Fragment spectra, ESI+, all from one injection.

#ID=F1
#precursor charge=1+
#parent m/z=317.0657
81.0705 Th / 2
107.0493 Th / 2
153.0183 Th / 5 = C7H5O4+
228.0417 Th / 1
273.0392 Th / 2
274.0474 Th / 48 = C14H10O6+•
285.1241 Th / 1
302.0424 Th / 66 = C15H10O7+•
317.0659 Th / 100 = C16H13O7+ precursor
The ion is C16H13O7+. Class: Flavonoids. Collision energy 27.5.

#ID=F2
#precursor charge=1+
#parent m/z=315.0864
65.0395 Th / 3
67.0551 Th / 5 = C5H7+
68.9979 Th / 2
69.0707 Th / 3
85.0291 Th / 3
93.0341 Th / 4 = C6H5O+
95.0861 Th / 2
97.0655 Th / 2
98.9759 Th / 2
107.0496 Th / 20 = C7H7O+
121.0288 Th / 5 = C7H5O2+
123.0444 Th / 3
125.0599 Th / 8 = C7H9O2+
138.0313 Th / 5
151.0391 Th / 100 = C8H7O3+
153.0547 Th / 75 = C8H9O3+
175.0393 Th / 10 = C10H7O3+
177.0548 Th / 5 = C10H9O3+
178.0627 Th / 4
191.1071 Th / 2
209.1175 Th / 11
315.0854 Th / 10 = C17H15O6+ precursor
Ion C17H15O6+, likely [M+H]+ of C17H14O6; structure open. Class: Isoflavonoids. Collision energy 27.5.

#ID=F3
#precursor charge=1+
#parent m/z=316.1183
86.0973 Th / 6 = C5H12N+
155.0853 Th / 4
165.0697 Th / 6 = C13H9+
178.0775 Th / 6
179.0856 Th / 16 = C14H11+
181.0651 Th / 4 = C13H9O+
181.1004 Th / 2
183.0807 Th / 88 = C13H11O+
194.0729 Th / 5
195.0806 Th / 2
207.0807 Th / 97 = C15H11O+
208.0870 Th / 2
209.0966 Th / 9 = C15H13O+
211.0757 Th / 12 = C14H11O2+
224.1073 Th / 2
225.0913 Th / 4 = C15H13O2+ (C2H5NO3 lost)
229.0861 Th / 5 = C14H13O3+ (C3H5NO2 lost)
235.0756 Th / 8 = C16H11O2+ (CH7NO3 lost)
253.0862 Th / 100 = C16H13O3+ (CH5NO2 lost)
257.0811 Th / 61 = C15H13O4+ (C2H5NO lost)
270.1125 Th / 48 = C16H16NO3+ (CH2O2 lost)
281.0810 Th / 4
299.0916 Th / 48 = C17H15O5+ (NH3 lost)
316.1155 Th / 6 = C17H18NO5+ precursor
The ion is C17H18NO5+. Class: Carboxylic acids and derivatives. Collision energy 27.5.

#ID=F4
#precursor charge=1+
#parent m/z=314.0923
56.9658 Th / 3
62.0610 Th / 3
69.0343 Th / 3 = C4H5O+
70.0659 Th / 4 = C4H8N+
85.0291 Th / 4
97.0290 Th / 48 = C5H5O2+
98.9760 Th / 4
108.0813 Th / 7
116.9865 Th / 3
136.0620 Th / 100 = C5H6N5+
143.0170 Th / 3 = C6H7O2S+
147.0443 Th / 2
152.0707 Th / 6 = C8H10NO2+
152.1072 Th / 5 = C9H14NO+
161.0283 Th / 2
164.0570 Th / 5 = C6H6N5O+
178.0729 Th / 2 = C7H8N5O+
296.0820 Th / 3
314.0916 Th / 8 = C11H16N5O4S+ precursor
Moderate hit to 5'-Deoxy-5'-(methylsulfinyl)adenosine, CS(=O)CC1OC(n2cnc3c(N)ncnc32)C(O)C1O; C11H15N5O4S as [M+H]+. The formula is firmer than the structure. (Nucleosides, nucleotides, and analogues / 5'-deoxyribonucleosides). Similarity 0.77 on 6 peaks. Collision energy 27.5.

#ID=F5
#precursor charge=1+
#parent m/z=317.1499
67.0548 Th / 2
69.0707 Th / 6 = C5H9+
79.0550 Th / 9 = C6H7+
86.0969 Th / 2
97.0654 Th / 87 = C6H9O+
130.0654 Th / 23 = C9H8N+
146.0600 Th / 3
148.0758 Th / 2
153.0186 Th / 6 = C7H5O4+
153.0548 Th / 14 = C8H9O3+
156.0809 Th / 3
157.0762 Th / 46 = C10H9N2+
158.0605 Th / 6 = C10H8NO+
160.0766 Th / 3
174.0916 Th / 3
175.0869 Th / 4
177.0547 Th / 2
203.0817 Th / 100 = C11H11N2O2+
229.0494 Th / 8 = C13H9O4+ (C4H12N2 lost)
257.0444 Th / 4
285.0388 Th / 2
299.1391 Th / 24 = C17H19N2O3+ (H2O lost)
302.0417 Th / 5
317.1482 Th / 20 = C17H21N2O4+ precursor
Ion C17H21N2O4+, likely [M+H]+ of C17H20N2O4; structure open. Collision energy 27.5.

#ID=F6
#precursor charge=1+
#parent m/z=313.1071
57.0708 Th / 8
67.0187 Th / 5 = C4H3O+
67.0551 Th / 2
68.9980 Th / 3 = C3HO2+
71.0864 Th / 5
85.1019 Th / 3
91.0548 Th / 2 = C7H7+
95.0862 Th / 3
107.0495 Th / 3 = C7H7O+
131.0492 Th / 2 = C9H7O+
131.0857 Th / 5
141.0699 Th / 5
144.0571 Th / 5
145.0650 Th / 5 = C10H9O+
153.0183 Th / 100 = C7H5O4+
159.0443 Th / 2
159.0807 Th / 8 = C11H11O+
161.0963 Th / 3
169.0647 Th / 4
171.0289 Th / 13 = C7H7O5+
179.0341 Th / 5 = C9H7O4+
187.0755 Th / 22 = C12H11O2+
313.1069 Th / 55 = C18H17O5+ precursor
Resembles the [M+H]+ spectrum of Pinocembrin (O=C1CC(c2ccccc2)Oc2cc(O)cc(O)c21, m/z 257.0808); the precursor differs by +C3H4O. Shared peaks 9, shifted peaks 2. Formula C18H16O5, [M+H]+. The link is tentative. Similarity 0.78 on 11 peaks. Collision energy 27.5.

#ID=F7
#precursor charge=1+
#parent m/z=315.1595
69.0707 Th / 13
107.0497 Th / 100 = C7H7O+
107.0860 Th / 3 = C8H11+
123.0443 Th / 3 = C7H7O2+
135.0443 Th / 5
139.0392 Th / 5
141.0547 Th / 3
149.0964 Th / 2 = C10H13O+
151.0756 Th / 4 = C9H11O2+
153.0548 Th / 21
167.1071 Th / 6 = C10H15O2+
173.0966 Th / 5 = C12H13O+
191.1069 Th / 12 = C12H15O2+
209.1175 Th / 58 = C12H17O3+
221.1174 Th / 4 = C13H17O3+ (C6H6O lost)
297.1497 Th / 2 = C19H21O3+ (H2O lost)
300.0628 Th / 2
315.1593 Th / 33 = C19H23O4+ precursor
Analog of 1-(2,6-dimethoxyphenyl)-3-(4-hydroxyphenyl)propan-1-one (COc1cccc(OC)c1C(=O)CCc1ccc(O)cc1); mass difference +28.0313, +C2H4. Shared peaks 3, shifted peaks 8. That gives C19H22O4 ([M+H]+). Treat the relationship as a lead only. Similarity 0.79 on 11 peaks. Collision energy 27.5.

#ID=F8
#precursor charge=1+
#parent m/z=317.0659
68.9979 Th / 2
69.0342 Th / 1
105.0338 Th / 2 = C7H5O+
133.0283 Th / 1 = C8H5O2+
135.0446 Th / 1 = C8H7O2+
139.0390 Th / 1
145.0653 Th / 1 = C10H9O+
150.0313 Th / 4
153.0183 Th / 23 = C7H5O4+
155.0493 Th / 1 = C11H7O+
161.0602 Th / 1 = C10H9O2+
163.0384 Th / 1 = C9H7O3+
173.0599 Th / 2 = C11H9O2+
179.0345 Th / 1 = C9H7O4+
185.0592 Th / 1
187.0394 Th / 1 = C11H7O3+
191.0337 Th / 4 = C10H7O4+
201.0548 Th / 2 = C12H9O3+
203.0326 Th / 3
204.0420 Th / 3
205.0498 Th / 6 = C11H9O4+
213.0549 Th / 3 = C13H9O3+
215.0344 Th / 2 = C12H7O4+
228.0414 Th / 1
229.0496 Th / 36 = C13H9O4+ (C3H4O3 lost)
231.0285 Th / 1
233.0450 Th / 1 = C12H9O5+ (C4H4O2 lost)
239.0333 Th / 1
247.0610 Th / 1 = C13H11O5+ (C3H2O2 lost)
257.0446 Th / 28 = C14H9O5+ (C2H4O2 lost)
261.0766 Th / 2 = C14H13O5+ (C2O2 lost)
271.0606 Th / 2 = C15H11O5+ (CH2O2 lost)
284.0318 Th / 1
285.0396 Th / 8 = C15H9O6+ (CH4O lost)
302.0422 Th / 13
317.0657 Th / 100 = C16H13O7+ precursor
Level 3: related to the [M+H]+ ion of Bracteatin, O=C1C(=Cc2cc(O)c(O)c(O)c2)Oc2cc(O)cc(O)c21, with +CH2 (+14.0157 Da). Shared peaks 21, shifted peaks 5. Formula C16H12O7, [M+H]+. Treat the relationship as a lead only. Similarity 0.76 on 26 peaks. Collision energy 27.5.

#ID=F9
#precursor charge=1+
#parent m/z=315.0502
68.9979 Th / 1
107.0497 Th / 4
131.0130 Th / 2
202.0259 Th / 2
209.1174 Th / 2
215.0331 Th / 1
216.0420 Th / 4
227.0340 Th / 2
243.0297 Th / 1
244.0369 Th / 26 = C13H8O5+•
255.0291 Th / 10
259.0605 Th / 5 = C14H11O5+ (C2O2 lost)
271.0239 Th / 4
272.0318 Th / 5
283.0239 Th / 57
284.0294 Th / 2
287.0551 Th / 10 = C15H11O6+ (CO lost)
300.0267 Th / 20 = C15H8O7+•
315.0499 Th / 100 = C16H11O7+ precursor
Ion C16H11O7+, likely [M+H]+ of C16H10O7; structure open. Collision energy 27.5.

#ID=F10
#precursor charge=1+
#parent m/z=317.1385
69.0343 Th / 5 = C4H5O+
79.0550 Th / 2
81.0706 Th / 3
95.0861 Th / 2
98.9759 Th / 2
105.0706 Th / 2
118.0416 Th / 3
133.0650 Th / 21 = C9H9O+
137.0599 Th / 3
153.0549 Th / 4 = C8H9O3+
161.0598 Th / 100 = C10H9O2+
165.0547 Th / 2
299.1270 Th / 3
The ion is C18H21O5+. Collision energy 27.5.

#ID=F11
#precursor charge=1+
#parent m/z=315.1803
55.0187 Th / 21 = C3H3O+
55.0551 Th / 38 = C4H7+
57.0345 Th / 25 = C3H5O+
67.0549 Th / 18 = C5H7+
69.0343 Th / 31 = C4H5O+
69.0707 Th / 20 = C5H9+
71.0499 Th / 51 = C4H7O+
73.0291 Th / 20 = C3H5O2+
79.0548 Th / 24 = C6H7+
81.0707 Th / 36 = C6H9+
85.0291 Th / 62 = C4H5O2+
91.0548 Th / 42 = C7H7+
93.0705 Th / 48 = C7H9+
95.0861 Th / 22 = C7H11+
97.0290 Th / 21 = C5H5O2+
105.0703 Th / 55 = C8H9+
107.0860 Th / 57 = C8H11+
109.0652 Th / 33 = C7H9O+
117.0703 Th / 20 = C9H9+
119.0859 Th / 54 = C9H11+
123.0807 Th / 27 = C8H11O+
131.0859 Th / 29 = C10H11+
133.0499 Th / 31 = C5H9O4+
135.1169 Th / 19 = C10H15+
143.0854 Th / 20 = C11H11+
145.1010 Th / 24 = C11H13+
147.0807 Th / 23 = C10H11O+
149.0055 Th / 21
150.0092 Th / 33
165.1277 Th / 100 = C11H17O+
173.0962 Th / 20 = C12H13O+
177.1276 Th / 22 = C12H17O+
194.0003 Th / 28
195.0067 Th / 33
209.0273 Th / 25
210.0301 Th / 89
The ion is C16H27O6+. Collision energy 27.5.

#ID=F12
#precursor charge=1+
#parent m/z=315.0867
56.9657 Th / 2
91.0550 Th / 2 = C7H7+
95.0859 Th / 2
98.9758 Th / 2
119.0494 Th / 2 = C8H7O+
137.0235 Th / 9 = C7H5O3+
149.0238 Th / 3 = C8H5O3+
153.0183 Th / 6 = C7H5O4+
163.0392 Th / 5 = C9H7O3+
181.0652 Th / 3
184.0521 Th / 3
197.0599 Th / 8 = C13H9O2+
198.0672 Th / 2
199.0752 Th / 3 = C13H11O2+
212.0471 Th / 11 = C13H8O3+•
215.0344 Th / 2
224.0463 Th / 2 = C14H8O3+•
225.0547 Th / 8 = C14H9O3+ (C3H6O3 lost)
226.0625 Th / 11 = C14H10O3+•
227.0695 Th / 5
229.0498 Th / 2 = C13H9O4+ (C4H6O2 lost)
237.0547 Th / 3 = C15H9O3+ (C2H6O3 lost)
239.0337 Th / 3
240.0419 Th / 5 = C14H8O4+•
252.0415 Th / 2 = C15H8O4+•
253.0500 Th / 5 = C15H9O4+ (C2H6O2 lost)
254.0578 Th / 7 = C15H10O4+•
255.0656 Th / 16 = C15H11O4+ (C2H4O2 lost)
257.0440 Th / 3 = C14H9O5+ (C3H6O lost)
282.0527 Th / 7 = C16H10O5+•
283.0245 Th / 4
283.0604 Th / 8 = C16H11O5+ (CH4O lost)
285.0395 Th / 9 = C15H9O6+ (C2H6 lost)
299.0542 Th / 2
300.0630 Th / 10 = C16H12O6+•
315.0862 Th / 100 = C17H15O6+ precursor
Level 3: related to the [M+H]+ ion of 4,6-dihydroxy-2-[(4-hydroxy-3,5-dimethoxyphenyl)methylidene]-1-benzofuran-3-one, COc1cc(C=C2Oc3cc(O)cc(O)c3C2=O)cc(OC)c1O, with -O (-15.9949 Da). (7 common, 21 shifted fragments) Likely C17H14O6, observed as [M+H]+. The link is tentative. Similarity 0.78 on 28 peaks. Collision energy 27.5.

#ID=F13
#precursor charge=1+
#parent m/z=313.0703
65.0395 Th / 1 = C5H5+
68.9979 Th / 1 = C3HO2+
81.0342 Th / 2 = C5H5O+
85.0291 Th / 1 = C4H5O2+
93.0341 Th / 1 = C6H5O+
109.0289 Th / 1 = C6H5O2+
119.0495 Th / 2 = C8H7O+
120.0811 Th / 1
121.0287 Th / 8 = C7H5O2+
133.0283 Th / 1
138.0310 Th / 1
145.0285 Th / 2 = C9H5O2+
149.0234 Th / 5 = C8H5O3+
153.0183 Th / 1 = C7H5O4+
163.0391 Th / 1
165.0184 Th / 1 = C8H5O4+
166.0261 Th / 1
167.0341 Th / 5 = C8H7O4+
177.0183 Th / 3 = C9H5O4+
195.0290 Th / 3 = C9H7O5+
211.0747 Th / 1
227.0701 Th / 1 = C14H11O3+ (C3H2O3 lost)
228.0782 Th / 1
229.0497 Th / 2 = C13H9O4+ (C4H4O2 lost)
239.0703 Th / 2 = C15H11O3+ (C2H2O3 lost)
242.0574 Th / 1
255.0654 Th / 2 = C15H11O4+ (C2H2O2 lost)
256.0732 Th / 3 = C15H12O4+•
267.0654 Th / 12 = C16H11O4+ (CH2O2 lost)
269.0443 Th / 1 = C15H9O5+ (C2H4O lost)
270.0523 Th / 4 = C15H10O5+•
283.0602 Th / 11 = C16H11O5+ (CH2O lost)
284.0680 Th / 18 = C16H12O5+•
285.0750 Th / 2
295.0602 Th / 8 = C17H11O5+ (H2O lost)
313.0705 Th / 100 = C17H13O6+ precursor
Ion C17H13O6+, likely [M+H]+ of C17H12O6; structure open. Class: Flavonoids. Collision energy 27.5.

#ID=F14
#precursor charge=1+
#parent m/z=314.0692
88.0400 Th / 11 = C3H6NO2+
109.0110 Th / 2
121.0110 Th / 18 = C7H5S+
137.0057 Th / 4
149.0057 Th / 49 = C8H5OS+
165.0007 Th / 13 = C8H5O2S+
166.0086 Th / 6
192.9956 Th / 27 = C9H5O3S+
194.0034 Th / 35 = C9H6O3S+•
209.0269 Th / 100 = C10H9O3S+
225.0217 Th / 4
314.0707 Th / 4 = C13H16NO6S+ precursor
Ion C13H16NO6S+, likely [M+H]+ of C13H15NO6S; structure open. Collision energy 27.5.

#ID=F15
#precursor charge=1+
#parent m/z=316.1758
55.0552 Th / 5 = C4H7+
60.0453 Th / 100 = C2H6NO+
67.0551 Th / 12 = C5H7+
69.0707 Th / 6 = C5H9+
71.0499 Th / 2
79.0550 Th / 9 = C6H7+
81.0706 Th / 40 = C6H9+
83.0497 Th / 3
83.0862 Th / 3
85.0654 Th / 2
88.0400 Th / 20 = C3H6NO2+
91.0548 Th / 10 = C7H7+
93.0705 Th / 7 = C7H9+
95.0861 Th / 8 = C7H11+
96.0449 Th / 3
97.0653 Th / 2
105.0704 Th / 17 = C8H9+
106.0504 Th / 77 = C3H8NO3+
107.0860 Th / 6 = C8H11+
109.0652 Th / 2
119.0859 Th / 13 = C9H11+
121.1017 Th / 11 = C9H13+
123.0807 Th / 2
123.1171 Th / 11 = C9H15+
133.1011 Th / 2
147.1171 Th / 30 = C11H15+
165.1277 Th / 15 = C11H17O+
206.1537 Th / 5 = C13H20NO+
224.1648 Th / 3
229.1437 Th / 3
234.1491 Th / 17 = C14H20NO2+ (CH6O4 lost)
252.1597 Th / 39 = C14H22NO3+ (CH2O2 + H2O lost)
270.1703 Th / 8 = C14H24NO4+ (CH2O2 lost)
280.1546 Th / 17 = C15H22NO4+ (2 H2O lost)
298.1651 Th / 44 = C15H24NO5+ (H2O lost)
301.0668 Th / 3
Ion C15H26NO6+, likely [M+H]+ of C15H25NO6; structure open. Collision energy 27.5.

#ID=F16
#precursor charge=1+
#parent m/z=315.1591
56.9656 Th / 2
60.0453 Th / 9
67.0551 Th / 3
69.0707 Th / 14 = C5H9+
79.0551 Th / 3
81.0707 Th / 2
95.0863 Th / 2
98.9759 Th / 3
107.0496 Th / 100 = C7H7O+
107.0861 Th / 5 = C8H11+
121.0288 Th / 2
123.0446 Th / 4
125.0964 Th / 3
135.0441 Th / 4
139.0392 Th / 5 = C7H7O3+
141.0548 Th / 2
149.0963 Th / 2
151.0755 Th / 3
153.0547 Th / 22 = C8H9O3+
167.1068 Th / 6 = C10H15O2+
173.0964 Th / 5 = C12H13O+
191.1067 Th / 11 = C12H15O2+
209.1174 Th / 57 = C12H17O3+
221.1170 Th / 3
297.1485 Th / 2
300.0626 Th / 4
315.1589 Th / 32 = C19H23O4+ precursor
Ion C19H23O4+, likely [M+H]+ of C19H22O4; structure open. Collision energy 27.5.

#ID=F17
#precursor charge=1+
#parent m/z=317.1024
85.0290 Th / 2
89.0392 Th / 3
117.0339 Th / 2 = C8H5O+
125.0600 Th / 5 = C7H9O2+
135.0440 Th / 2 = C8H7O2+
138.0313 Th / 20 = C7H6O3+•
149.0604 Th / 2
153.0548 Th / 100 = C8H9O3+
163.0391 Th / 4
167.0342 Th / 7 = C8H7O4+
177.0549 Th / 17 = C10H9O3+
317.1024 Th / 11 = C17H17O6+ precursor
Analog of Melilitocarpan B (COc1ccc2c(c1O)OCC1c3ccc(O)cc3OC21); mass difference +30.0106, +CH2O. (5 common, 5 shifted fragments) Ion C17H17O6+, neutral C17H16O6. The formula is firmer than the structure. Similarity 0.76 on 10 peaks. Collision energy 27.5.

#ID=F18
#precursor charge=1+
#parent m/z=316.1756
55.0552 Th / 6 = C4H7+
60.0453 Th / 99 = C2H6NO+
67.0551 Th / 15 = C5H7+
69.0708 Th / 6 = C5H9+
70.0296 Th / 4
71.0500 Th / 2
79.0550 Th / 7 = C6H7+
81.0706 Th / 43 = C6H9+
83.0499 Th / 3
83.0863 Th / 4
85.0656 Th / 2
88.0400 Th / 44 = C3H6NO2+
91.0548 Th / 12 = C7H7+
93.0706 Th / 5 = C7H9+
95.0860 Th / 7 = C7H11+
97.0654 Th / 3
105.0704 Th / 21 = C8H9+
106.0504 Th / 100 = C3H8NO3+
107.0861 Th / 5 = C8H11+
119.0858 Th / 15 = C9H11+
121.1014 Th / 9 = C9H13+
123.0811 Th / 3
123.1170 Th / 14 = C9H15+
147.1170 Th / 37 = C11H15+
165.1277 Th / 19 = C11H17O+
183.1376 Th / 3
206.1546 Th / 4 = C13H20NO+
229.1438 Th / 4 = C12H21O4+ (C3H5NO2 lost)
234.1486 Th / 16 = C14H20NO2+ (CH6O4 lost)
252.1598 Th / 34 = C14H22NO3+ (CH2O2 + H2O lost)
270.0891 Th / 4
270.1699 Th / 9 = C14H24NO4+ (CH2O2 lost)
280.1545 Th / 14 = C15H22NO4+ (2 H2O lost)
293.1047 Th / 8
298.1652 Th / 34 = C15H24NO5+ (H2O lost)
316.1757 Th / 9 = C15H26NO6+ precursor
Ion C15H26NO6+, likely [M+H]+ of C15H25NO6; structure open. Collision energy 27.5.

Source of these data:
Study organism: Rhynchosia volubilis
Mass spectrometer: Q Exactive
Dataset: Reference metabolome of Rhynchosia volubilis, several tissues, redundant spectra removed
